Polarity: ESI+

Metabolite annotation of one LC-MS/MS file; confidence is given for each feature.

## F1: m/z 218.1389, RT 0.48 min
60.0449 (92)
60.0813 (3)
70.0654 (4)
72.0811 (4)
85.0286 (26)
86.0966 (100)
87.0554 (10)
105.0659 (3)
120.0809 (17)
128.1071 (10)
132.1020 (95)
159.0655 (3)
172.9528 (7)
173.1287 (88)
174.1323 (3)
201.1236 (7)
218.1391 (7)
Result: Ion formula C10H20NO4+; adduct and structure open. Confidence 0.98.
Peaks:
  60.0449 = C2H6NO+
  72.0811 = C4H10N+
  85.0286 = C4H5O2+
  86.0966 = C5H12N+
  120.0809 = C8H10N+ loss of C2H10O4
  128.1071 = C7H14NO+ loss of C3H6O3
  132.1020 = C6H14NO2+ loss of C4H6O2
  218.1391 = C10H20NO4+ precursor

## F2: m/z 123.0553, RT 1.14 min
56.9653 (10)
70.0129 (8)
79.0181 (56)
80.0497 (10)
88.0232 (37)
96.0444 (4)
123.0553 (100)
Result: C6H7N2O+; most likely C6H6N2O as [M+H]+. No structure assigned. Class: Pyridines and derivatives. Confidence 0.97.
Peaks:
  79.0181 = C5H3O+ loss of CH4N2
  80.0497 = C5H6N+ loss of HNCO
  96.0444 = C5H6NO+ loss of HCN
  123.0553 = C6H7N2O+ precursor
Possible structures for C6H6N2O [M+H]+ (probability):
  Nicotinamide, NC(=O)c1cccnc1 42%
  none of these 58%

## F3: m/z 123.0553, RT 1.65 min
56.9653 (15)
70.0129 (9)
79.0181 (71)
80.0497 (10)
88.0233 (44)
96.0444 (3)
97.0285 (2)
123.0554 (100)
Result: C6H7N2O+; most likely C6H6N2O as [M+H]+. No structure assigned. Class: Pyridines and derivatives. Confidence 0.97.
Peaks:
  79.0181 = C5H3O+ loss of CH4N2
  80.0497 = C5H6N+ loss of HNCO
  96.0444 = C5H6NO+ loss of HCN
  123.0554 = C6H7N2O+ precursor
Possible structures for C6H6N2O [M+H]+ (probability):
  Nicotinamide, NC(=O)c1cccnc1 42%
  none of these 58%
